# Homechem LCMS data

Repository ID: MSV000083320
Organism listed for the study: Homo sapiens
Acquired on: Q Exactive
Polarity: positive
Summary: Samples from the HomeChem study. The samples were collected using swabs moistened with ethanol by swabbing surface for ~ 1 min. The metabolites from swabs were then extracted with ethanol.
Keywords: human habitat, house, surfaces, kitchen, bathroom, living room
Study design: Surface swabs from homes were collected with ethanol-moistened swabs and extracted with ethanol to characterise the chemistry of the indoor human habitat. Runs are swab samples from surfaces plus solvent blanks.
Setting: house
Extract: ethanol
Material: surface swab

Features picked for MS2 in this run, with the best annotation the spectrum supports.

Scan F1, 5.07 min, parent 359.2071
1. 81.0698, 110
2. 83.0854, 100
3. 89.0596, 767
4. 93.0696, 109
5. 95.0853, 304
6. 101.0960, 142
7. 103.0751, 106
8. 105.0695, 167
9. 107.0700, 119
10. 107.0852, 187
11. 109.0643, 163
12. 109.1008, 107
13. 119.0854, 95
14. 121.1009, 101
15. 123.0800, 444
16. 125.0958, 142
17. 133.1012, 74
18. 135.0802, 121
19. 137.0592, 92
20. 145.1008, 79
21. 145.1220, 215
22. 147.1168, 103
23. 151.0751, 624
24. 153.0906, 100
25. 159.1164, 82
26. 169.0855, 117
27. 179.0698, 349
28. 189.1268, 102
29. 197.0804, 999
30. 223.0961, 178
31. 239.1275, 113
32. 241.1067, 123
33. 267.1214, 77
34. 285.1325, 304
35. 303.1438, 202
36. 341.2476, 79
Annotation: C18H31O7+; most likely C18H30O7 as [M+H]+. No structure assigned. Estimated probability 0.93.
Fragment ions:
303.1438 C14H23O7+
285.1325 C14H21O6+
241.1067 C12H17O5+
239.1275 C13H19O4+
197.0804 C10H13O4+
189.1268 C13H17O+
179.0698 C10H11O3+
169.0855 C9H13O3+
159.1164 C12H15+
153.0906 C9H13O2+
151.0751 C9H11O2+
147.1168 C11H15+
145.1220 C8H17O2+
145.1008 C11H13+
137.0592 C8H9O2+
135.0802 C9H11O+
133.1012 C10H13+
125.0958 C8H13O+
123.0800 C8H11O+
121.1009 C9H13+
119.0854 C9H11+
109.1008 C8H13+
109.0643 C7H9O+
107.0852 C8H11+
107.0700 C4H11O3+
105.0695 C8H9+
103.0751 C5H11O2+
101.0960 C6H13O+
95.0853 C7H11+
93.0696 C7H9+
89.0596 C4H9O2+
83.0854 C6H11+
81.0698 C6H9+

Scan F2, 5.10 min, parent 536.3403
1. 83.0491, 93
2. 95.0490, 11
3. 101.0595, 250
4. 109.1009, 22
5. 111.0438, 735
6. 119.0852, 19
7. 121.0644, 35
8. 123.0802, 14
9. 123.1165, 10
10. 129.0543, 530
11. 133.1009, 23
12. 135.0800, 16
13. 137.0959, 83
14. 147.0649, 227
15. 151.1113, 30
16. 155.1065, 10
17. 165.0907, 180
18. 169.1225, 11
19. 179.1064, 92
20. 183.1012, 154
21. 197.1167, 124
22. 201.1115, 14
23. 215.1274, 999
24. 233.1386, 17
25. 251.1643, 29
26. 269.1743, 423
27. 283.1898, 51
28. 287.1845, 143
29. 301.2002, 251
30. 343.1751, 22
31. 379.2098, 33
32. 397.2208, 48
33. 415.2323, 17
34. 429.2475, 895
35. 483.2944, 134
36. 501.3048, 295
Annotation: C26H50NO10+; most likely C26H46O10 as [M+NH4]+. No structure assigned. Estimated probability 0.95.
Fragment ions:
501.3048 C26H45O9+
483.2944 C26H43O8+
301.2002 C16H29O5+
287.1845 C15H27O5+
283.1898 C16H27O4+
269.1743 C15H25O4+
215.1274 C11H19O4+
197.1167 C11H17O3+
183.1012 C10H15O3+
179.1064 C11H15O2+
165.0907 C10H13O2+
147.0649 C6H11O4+
137.0959 C9H13O+
129.0543 C6H9O3+
111.0438 C6H7O2+
101.0595 C5H9O2+
83.0491 C5H7O+

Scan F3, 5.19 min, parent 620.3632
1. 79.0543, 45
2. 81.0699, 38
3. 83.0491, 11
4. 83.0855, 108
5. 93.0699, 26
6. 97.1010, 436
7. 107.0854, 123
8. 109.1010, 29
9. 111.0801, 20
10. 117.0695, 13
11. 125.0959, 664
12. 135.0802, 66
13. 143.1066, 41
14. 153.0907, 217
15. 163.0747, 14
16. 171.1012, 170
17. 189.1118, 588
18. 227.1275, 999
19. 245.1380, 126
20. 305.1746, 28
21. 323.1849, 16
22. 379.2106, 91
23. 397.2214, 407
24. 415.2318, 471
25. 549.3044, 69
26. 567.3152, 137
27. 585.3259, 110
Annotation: Ion formula probably C30H54NO12+.
Fragment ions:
585.3259 C30H49O11+
567.3152 C30H47O10+
549.3044 C30H45O9+
415.2318 C21H35O8+
397.2214 C21H33O7+
245.1380 C12H21O5+
227.1275 C12H19O4+
189.1118 C9H17O4+
171.1012 C9H15O3+
153.0907 C9H13O2+
143.1066 C8H15O2+
135.0802 C9H11O+
125.0959 C8H13O+
107.0854 C8H11+
97.1010 C7H13+
83.0855 C6H11+
79.0543 C6H7+

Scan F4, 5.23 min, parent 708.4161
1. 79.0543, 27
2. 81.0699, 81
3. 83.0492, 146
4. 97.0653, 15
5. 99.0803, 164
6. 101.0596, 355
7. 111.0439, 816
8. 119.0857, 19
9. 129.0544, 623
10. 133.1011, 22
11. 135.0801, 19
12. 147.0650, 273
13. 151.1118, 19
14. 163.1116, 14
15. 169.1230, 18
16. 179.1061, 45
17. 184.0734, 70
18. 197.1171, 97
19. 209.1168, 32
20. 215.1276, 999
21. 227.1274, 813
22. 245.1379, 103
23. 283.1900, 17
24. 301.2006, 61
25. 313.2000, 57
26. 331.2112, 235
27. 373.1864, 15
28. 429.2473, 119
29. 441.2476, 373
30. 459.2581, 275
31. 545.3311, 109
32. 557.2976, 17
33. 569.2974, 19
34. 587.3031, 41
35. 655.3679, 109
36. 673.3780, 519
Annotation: C34H62NO14+; most likely C34H58O14 as [M+NH4]+. No structure assigned. Estimated probability 0.96.
Fragment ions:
673.3780 C34H57O13+
655.3679 C34H55O12+
545.3311 C28H49O10+
459.2581 C23H39O9+
441.2476 C23H37O8+
429.2473 C22H37O8+
331.2112 C17H31O6+
313.2000 C17H29O5+
301.2006 C16H29O5+
245.1379 C12H21O5+
227.1274 C12H19O4+
215.1276 C11H19O4+
197.1171 C11H17O3+
179.1061 C11H15O2+
147.0650 C6H11O4+
129.0544 C6H9O3+
111.0439 C6H7O2+
101.0596 C5H9O2+
99.0803 C6H11O+
83.0492 C5H7O+
81.0699 C6H9+

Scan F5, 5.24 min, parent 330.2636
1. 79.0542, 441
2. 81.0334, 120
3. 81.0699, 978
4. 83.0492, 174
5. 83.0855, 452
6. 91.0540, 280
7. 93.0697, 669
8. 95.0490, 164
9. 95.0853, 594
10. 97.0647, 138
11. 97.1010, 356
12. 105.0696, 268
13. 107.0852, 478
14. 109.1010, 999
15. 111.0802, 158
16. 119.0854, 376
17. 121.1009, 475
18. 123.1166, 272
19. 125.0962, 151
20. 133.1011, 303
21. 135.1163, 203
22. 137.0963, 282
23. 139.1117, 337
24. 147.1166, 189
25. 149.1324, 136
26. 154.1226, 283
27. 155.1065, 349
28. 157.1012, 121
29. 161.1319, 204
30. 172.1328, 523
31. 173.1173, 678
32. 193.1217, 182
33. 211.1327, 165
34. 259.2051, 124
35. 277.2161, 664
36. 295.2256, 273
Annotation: Composition C18H36NO4+; not identified further. Estimated probability 1.00.
Fragment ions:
295.2256 C18H31O3+
277.2161 C18H29O2+
259.2051 C18H27O+
173.1173 C9H17O3+
172.1328 C9H18NO2+
161.1319 C12H17+
157.1012 C12H13+
155.1065 C9H15O2+
154.1226 C9H16NO+
149.1324 C11H17+
147.1166 C11H15+
139.1117 C9H15O+
137.0963 C9H13O+
135.1163 C10H15+
133.1011 C10H13+
125.0962 C8H13O+
123.1166 C9H15+
121.1009 C9H13+
119.0854 C9H11+
111.0802 C7H11O+
109.1010 C8H13+
107.0852 C8H11+
105.0696 C8H9+
97.1010 C7H13+
97.0647 C6H9O+
95.0853 C7H11+
95.0490 C6H7O+
93.0697 C7H9+
91.0540 C7H7+
83.0855 C6H11+
83.0492 C5H7O+
81.0699 C6H9+
81.0334 C5H5O+
79.0542 C6H7+

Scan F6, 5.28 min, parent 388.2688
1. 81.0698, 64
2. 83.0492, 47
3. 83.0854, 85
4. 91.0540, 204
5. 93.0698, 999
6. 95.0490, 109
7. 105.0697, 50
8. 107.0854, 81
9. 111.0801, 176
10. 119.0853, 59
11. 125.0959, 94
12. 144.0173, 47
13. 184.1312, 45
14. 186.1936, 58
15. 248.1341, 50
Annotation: Composition C20H38NO6+; not identified further. Estimated probability 0.91.
Fragment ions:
125.0959 C8H13O+
119.0853 C9H11+
111.0801 C7H11O+
107.0854 C8H11+
105.0697 C8H9+
95.0490 C6H7O+
93.0698 C7H9+
91.0540 C7H7+
83.0854 C6H11+
83.0492 C5H7O+
81.0698 C6H9+

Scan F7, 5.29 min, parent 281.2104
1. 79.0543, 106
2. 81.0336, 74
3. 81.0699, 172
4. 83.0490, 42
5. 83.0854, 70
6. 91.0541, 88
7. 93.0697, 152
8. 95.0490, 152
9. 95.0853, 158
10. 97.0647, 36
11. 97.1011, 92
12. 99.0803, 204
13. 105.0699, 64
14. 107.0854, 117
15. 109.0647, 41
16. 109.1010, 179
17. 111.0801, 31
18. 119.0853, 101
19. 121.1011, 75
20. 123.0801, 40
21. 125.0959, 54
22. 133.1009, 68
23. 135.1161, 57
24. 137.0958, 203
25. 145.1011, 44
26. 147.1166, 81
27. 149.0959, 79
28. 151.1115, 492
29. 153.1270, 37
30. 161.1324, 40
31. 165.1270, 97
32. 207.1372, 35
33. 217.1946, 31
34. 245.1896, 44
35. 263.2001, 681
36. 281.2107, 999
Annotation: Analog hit: FA 18:2;O | [M+H]+ | delta -16.0313 | -CH4. That gives C17H28O3 ([M+H]+). The link is tentative.
Fragment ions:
281.2107 precursor
263.2001 C17H27O2+
245.1896 C17H25O+
217.1946 C16H25+
207.1372 C13H19O2+
165.1270 C11H17O+
161.1324 C12H17+
153.1270 C10H17O+
151.1115 C10H15O+
149.0959 C10H13O+
147.1166 C11H15+
145.1011 C11H13+
137.0958 C9H13O+
135.1161 C10H15+
133.1009 C10H13+
123.0801 C8H11O+
121.1011 C9H13+
119.0853 C9H11+
111.0801 C7H11O+
109.1010 C8H13+
107.0854 C8H11+
105.0699 C8H9+
99.0803 C6H11O+
97.1011 C7H13+
95.0853 C7H11+
95.0490 C6H7O+
93.0697 C7H9+
91.0541 C7H7+
83.0854 C6H11+
83.0490 C5H7O+
81.0699 C6H9+
79.0543 C6H7+

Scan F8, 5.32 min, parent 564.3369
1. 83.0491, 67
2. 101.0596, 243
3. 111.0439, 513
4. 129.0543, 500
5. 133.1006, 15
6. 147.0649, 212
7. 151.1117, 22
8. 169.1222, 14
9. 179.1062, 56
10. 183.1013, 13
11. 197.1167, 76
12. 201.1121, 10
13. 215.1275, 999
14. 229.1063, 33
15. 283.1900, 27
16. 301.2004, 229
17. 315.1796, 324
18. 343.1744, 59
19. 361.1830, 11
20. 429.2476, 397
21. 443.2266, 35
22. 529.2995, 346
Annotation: C27H50NO11+; most likely C27H46O11 as [M+NH4]+. No structure assigned. Estimated probability 0.98.
Fragment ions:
529.2995 C27H45O10+
429.2476 C22H37O8+
343.1744 C17H27O7+
315.1796 C16H27O6+
301.2004 C16H29O5+
215.1275 C11H19O4+
197.1167 C11H17O3+
179.1062 C11H15O2+
147.0649 C6H11O4+
129.0543 C6H9O3+
111.0439 C6H7O2+
101.0596 C5H9O2+
83.0491 C5H7O+

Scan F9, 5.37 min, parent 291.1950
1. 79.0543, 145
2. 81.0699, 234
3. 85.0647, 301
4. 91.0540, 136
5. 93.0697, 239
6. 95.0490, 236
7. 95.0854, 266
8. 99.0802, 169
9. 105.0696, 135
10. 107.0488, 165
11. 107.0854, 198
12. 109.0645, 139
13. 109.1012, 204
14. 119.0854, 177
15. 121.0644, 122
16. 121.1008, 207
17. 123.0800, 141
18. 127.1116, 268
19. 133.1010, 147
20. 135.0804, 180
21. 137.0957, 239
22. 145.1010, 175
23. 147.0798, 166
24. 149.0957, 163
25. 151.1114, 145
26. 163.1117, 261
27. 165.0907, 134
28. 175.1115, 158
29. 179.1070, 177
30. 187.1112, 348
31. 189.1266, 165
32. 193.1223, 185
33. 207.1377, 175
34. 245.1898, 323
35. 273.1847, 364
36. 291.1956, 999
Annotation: Composition C18H27O3+; not identified further. Estimated probability 1.00.
Fragment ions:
291.1956 precursor
273.1847 C18H25O2+
245.1898 C17H25O+
207.1377 C13H19O2+
193.1223 C12H17O2+
189.1266 C13H17O+
187.1112 C13H15O+
179.1070 C11H15O2+
175.1115 C12H15O+
165.0907 C10H13O2+
163.1117 C11H15O+
151.1114 C10H15O+
149.0957 C10H13O+
147.0798 C10H11O+
145.1010 C11H13+
137.0957 C9H13O+
135.0804 C9H11O+
133.1010 C10H13+
127.1116 C8H15O+
123.0800 C8H11O+
121.1008 C9H13+
121.0644 C8H9O+
119.0854 C9H11+
109.1012 C8H13+
109.0645 C7H9O+
107.0854 C8H11+
107.0488 C7H7O+
105.0696 C8H9+
99.0802 C6H11O+
95.0854 C7H11+
95.0490 C6H7O+
93.0697 C7H9+
91.0540 C7H7+
85.0647 C5H9O+
81.0699 C6H9+
79.0543 C6H7+

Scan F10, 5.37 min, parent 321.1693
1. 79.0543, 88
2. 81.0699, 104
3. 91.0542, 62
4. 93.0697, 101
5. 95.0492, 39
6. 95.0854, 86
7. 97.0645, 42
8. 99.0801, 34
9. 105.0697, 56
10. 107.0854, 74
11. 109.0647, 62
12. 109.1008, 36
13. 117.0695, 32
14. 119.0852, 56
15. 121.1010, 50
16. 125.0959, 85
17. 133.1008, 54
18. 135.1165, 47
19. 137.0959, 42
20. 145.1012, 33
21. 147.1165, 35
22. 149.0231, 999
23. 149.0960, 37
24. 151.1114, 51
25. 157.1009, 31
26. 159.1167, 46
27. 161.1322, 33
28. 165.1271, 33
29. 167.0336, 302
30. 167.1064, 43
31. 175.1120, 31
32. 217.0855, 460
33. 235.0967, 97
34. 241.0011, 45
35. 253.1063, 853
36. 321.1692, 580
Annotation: Ion formula probably C18H25O5+. Estimated probability 0.89.
Fragment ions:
321.1692 precursor
253.1063 C13H17O5+
235.0967 C13H15O4+
217.0855 C13H13O3+
167.1064 C10H15O2+
167.0336 C8H7O4+
159.1167 C12H15+
151.1114 C10H15O+
149.0231 C8H5O3+
137.0959 C9H13O+
135.1165 C10H15+
133.1008 C10H13+
125.0959 C8H13O+
121.1010 C9H13+
119.0852 C9H11+
109.0647 C7H9O+
107.0854 C8H11+
105.0697 C8H9+
97.0645 C6H9O+
95.0854 C7H11+
93.0697 C7H9+
91.0542 C7H7+
81.0699 C6H9+
79.0543 C6H7+

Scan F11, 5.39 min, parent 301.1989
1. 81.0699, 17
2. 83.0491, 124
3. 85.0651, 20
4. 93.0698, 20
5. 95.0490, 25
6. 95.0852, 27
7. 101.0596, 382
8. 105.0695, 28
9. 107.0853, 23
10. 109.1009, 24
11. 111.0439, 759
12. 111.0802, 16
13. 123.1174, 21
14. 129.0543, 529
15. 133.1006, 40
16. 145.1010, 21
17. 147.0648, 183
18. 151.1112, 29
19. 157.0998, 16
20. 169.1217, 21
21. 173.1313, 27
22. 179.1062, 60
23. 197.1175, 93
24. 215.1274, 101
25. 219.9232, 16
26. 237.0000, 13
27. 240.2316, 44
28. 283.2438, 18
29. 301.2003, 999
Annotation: Composition C16H29O5+; not identified further. Estimated probability 0.98.
Fragment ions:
301.2003 precursor
215.1274 C11H19O4+
197.1175 C11H17O3+
147.0648 C6H11O4+
133.1006 C10H13+
129.0543 C6H9O3+
111.0439 C6H7O2+
101.0596 C5H9O2+
83.0491 C5H7O+

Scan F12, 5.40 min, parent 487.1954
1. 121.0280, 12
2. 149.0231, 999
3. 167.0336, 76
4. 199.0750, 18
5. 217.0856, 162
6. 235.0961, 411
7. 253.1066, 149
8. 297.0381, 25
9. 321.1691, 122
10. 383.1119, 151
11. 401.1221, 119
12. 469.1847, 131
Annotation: Composition C26H31O9+; not identified further. Estimated probability 0.94.
Fragment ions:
469.1847 C26H29O8+
401.1221 C21H21O8+
383.1119 C21H19O7+
321.1691 C18H25O5+
253.1066 C13H17O5+
235.0961 C13H15O4+
217.0856 C13H13O3+
167.0336 C8H7O4+
149.0231 C8H5O3+

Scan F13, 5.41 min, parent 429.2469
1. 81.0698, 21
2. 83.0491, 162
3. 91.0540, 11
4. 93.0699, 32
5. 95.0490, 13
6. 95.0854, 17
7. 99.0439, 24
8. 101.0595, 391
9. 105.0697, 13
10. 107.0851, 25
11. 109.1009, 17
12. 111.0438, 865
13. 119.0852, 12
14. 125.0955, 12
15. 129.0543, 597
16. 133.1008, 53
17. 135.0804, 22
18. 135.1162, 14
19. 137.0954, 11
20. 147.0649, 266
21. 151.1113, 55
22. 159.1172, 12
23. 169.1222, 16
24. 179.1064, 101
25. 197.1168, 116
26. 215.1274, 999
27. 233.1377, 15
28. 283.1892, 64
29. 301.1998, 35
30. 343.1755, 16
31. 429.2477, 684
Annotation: Composition C22H37O8+; not identified further. Estimated probability 0.99.
Fragment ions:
429.2477 precursor
283.1892 C16H27O4+
215.1274 C11H19O4+
197.1168 C11H17O3+
179.1064 C11H15O2+
151.1113 C10H15O+
147.0649 C6H11O4+
133.1008 C10H13+
129.0543 C6H9O3+
111.0438 C6H7O2+
101.0595 C5H9O2+
83.0491 C5H7O+

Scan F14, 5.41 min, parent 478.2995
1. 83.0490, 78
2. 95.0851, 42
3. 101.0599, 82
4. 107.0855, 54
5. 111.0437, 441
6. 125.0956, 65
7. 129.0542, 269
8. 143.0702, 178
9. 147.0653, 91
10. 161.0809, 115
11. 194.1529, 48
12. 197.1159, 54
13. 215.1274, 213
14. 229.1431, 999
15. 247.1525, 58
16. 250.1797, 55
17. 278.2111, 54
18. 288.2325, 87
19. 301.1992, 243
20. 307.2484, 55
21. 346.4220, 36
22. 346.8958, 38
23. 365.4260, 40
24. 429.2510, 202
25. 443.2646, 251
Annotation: C23H44NO9+; most likely C23H40O9 as [M+NH4]+. No structure assigned. Estimated probability 0.97.
Fragment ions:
443.2646 C23H39O8+
307.2484 C16H35O5+
250.1797 C15H24NO2+
229.1431 C12H21O4+
215.1274 C11H19O4+
197.1159 C11H17O3+
194.1529 C12H20NO+
161.0809 C7H13O4+
147.0653 C6H11O4+
143.0702 C7H11O3+
129.0542 C6H9O3+
125.0956 C8H13O+
111.0437 C6H7O2+
107.0855 C8H11+
101.0599 C5H9O2+
95.0851 C7H11+
83.0490 C5H7O+

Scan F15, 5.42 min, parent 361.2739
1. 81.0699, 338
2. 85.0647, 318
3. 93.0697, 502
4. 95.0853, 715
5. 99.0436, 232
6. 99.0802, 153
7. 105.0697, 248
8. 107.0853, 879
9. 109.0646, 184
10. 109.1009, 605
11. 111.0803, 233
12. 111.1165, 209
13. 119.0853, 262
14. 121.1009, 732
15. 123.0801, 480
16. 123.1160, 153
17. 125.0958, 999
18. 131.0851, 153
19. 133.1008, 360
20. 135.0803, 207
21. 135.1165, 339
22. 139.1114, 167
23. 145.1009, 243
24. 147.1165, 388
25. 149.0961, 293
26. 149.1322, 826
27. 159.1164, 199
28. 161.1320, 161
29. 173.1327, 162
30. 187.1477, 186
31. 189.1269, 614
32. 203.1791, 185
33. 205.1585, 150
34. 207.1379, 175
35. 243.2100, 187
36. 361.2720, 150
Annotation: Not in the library, but it fragments like FA 18:4 ethyl ester offset by +56.0262 = +C3H4O. That gives C23H36O3 ([M+H]+). The scaffold is a hypothesis.
Fragment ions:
361.2720 precursor
205.1585 C14H21O+
189.1269 C13H17O+
173.1327 C13H17+
161.1320 C12H17+
159.1164 C12H15+
149.1322 C11H17+
149.0961 C10H13O+
147.1165 C11H15+
145.1009 C11H13+
139.1114 C9H15O+
135.1165 C10H15+
135.0803 C9H11O+
133.1008 C10H13+
131.0851 C10H11+
125.0958 C8H13O+
123.1160 C9H15+
123.0801 C8H11O+
121.1009 C9H13+
119.0853 C9H11+
111.0803 C7H11O+
109.1009 C8H13+
107.0853 C8H11+
105.0697 C8H9+
95.0853 C7H11+
93.0697 C7H9+
85.0647 C5H9O+
81.0699 C6H9+

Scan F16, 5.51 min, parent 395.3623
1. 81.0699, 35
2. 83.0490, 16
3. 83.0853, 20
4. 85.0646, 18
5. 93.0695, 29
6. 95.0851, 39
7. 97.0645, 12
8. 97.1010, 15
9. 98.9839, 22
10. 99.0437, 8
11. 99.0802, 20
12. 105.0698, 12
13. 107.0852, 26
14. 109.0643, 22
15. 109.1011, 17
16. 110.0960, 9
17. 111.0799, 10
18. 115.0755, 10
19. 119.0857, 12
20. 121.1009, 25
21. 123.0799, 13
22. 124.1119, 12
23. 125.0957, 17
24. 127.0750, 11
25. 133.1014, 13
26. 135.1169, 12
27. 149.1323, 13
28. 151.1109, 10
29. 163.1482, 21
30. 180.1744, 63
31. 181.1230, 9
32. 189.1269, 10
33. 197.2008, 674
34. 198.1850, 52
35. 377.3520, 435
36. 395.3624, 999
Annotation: Ion formula probably C24H47N2O2+. Estimated probability 0.78.
Fragment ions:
395.3624 precursor
377.3520 C24H45N2O+
198.1850 C12H24NO+
197.2008 C12H25N2+
180.1744 C12H22N+
95.0851 C7H11+
93.0695 C7H9+
81.0699 C6H9+

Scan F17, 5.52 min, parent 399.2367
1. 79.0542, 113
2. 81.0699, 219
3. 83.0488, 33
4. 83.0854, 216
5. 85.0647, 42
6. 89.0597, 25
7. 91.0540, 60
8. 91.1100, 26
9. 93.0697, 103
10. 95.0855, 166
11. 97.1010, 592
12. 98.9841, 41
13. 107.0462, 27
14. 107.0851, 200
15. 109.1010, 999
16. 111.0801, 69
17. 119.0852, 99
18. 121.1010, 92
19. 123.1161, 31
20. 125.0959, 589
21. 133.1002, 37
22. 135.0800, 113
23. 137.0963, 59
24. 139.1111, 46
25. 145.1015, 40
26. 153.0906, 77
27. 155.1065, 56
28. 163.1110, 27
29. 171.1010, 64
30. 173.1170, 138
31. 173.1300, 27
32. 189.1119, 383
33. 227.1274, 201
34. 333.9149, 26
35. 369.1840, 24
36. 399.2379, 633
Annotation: Composition C21H35O7+; not identified further. Possibly formed in the source. Estimated probability 0.94.
Fragment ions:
399.2379 precursor
227.1274 C12H19O4+
189.1119 C9H17O4+
173.1170 C9H17O3+
171.1010 C9H15O3+
155.1065 C9H15O2+
153.0906 C9H13O2+
139.1111 C9H15O+
137.0963 C9H13O+
135.0800 C9H11O+
125.0959 C8H13O+
121.1010 C9H13+
119.0852 C9H11+
111.0801 C7H11O+
109.1010 C8H13+
107.0851 C8H11+
97.1010 C7H13+
95.0855 C7H11+
93.0697 C7H9+
91.0540 C7H7+
85.0647 C5H9O+
83.0854 C6H11+
81.0699 C6H9+
79.0542 C6H7+

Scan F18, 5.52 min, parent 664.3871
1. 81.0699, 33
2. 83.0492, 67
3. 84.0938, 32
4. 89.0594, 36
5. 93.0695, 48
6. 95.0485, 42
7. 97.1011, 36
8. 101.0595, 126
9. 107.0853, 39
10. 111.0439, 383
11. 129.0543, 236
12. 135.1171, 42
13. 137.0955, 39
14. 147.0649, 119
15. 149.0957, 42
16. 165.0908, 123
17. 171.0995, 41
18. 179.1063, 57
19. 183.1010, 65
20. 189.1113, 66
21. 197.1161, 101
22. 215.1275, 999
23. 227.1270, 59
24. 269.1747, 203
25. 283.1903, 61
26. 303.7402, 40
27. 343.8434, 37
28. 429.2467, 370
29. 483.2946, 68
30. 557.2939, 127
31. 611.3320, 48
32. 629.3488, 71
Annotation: C32H58NO13+; most likely C32H54O13 as [M+NH4]+. No structure assigned. Estimated probability 0.91.
Fragment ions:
483.2946 C26H43O8+
429.2467 C22H37O8+
283.1903 C16H27O4+
269.1747 C15H25O4+
227.1270 C12H19O4+
215.1275 C11H19O4+
197.1161 C11H17O3+
189.1113 C9H17O4+
183.1010 C10H15O3+
179.1063 C11H15O2+
165.0908 C10H13O2+
149.0957 C10H13O+
147.0649 C6H11O4+
135.1171 C10H15+
129.0543 C6H9O3+
111.0439 C6H7O2+
101.0595 C5H9O2+
95.0485 C6H7O+
93.0695 C7H9+
83.0492 C5H7O+
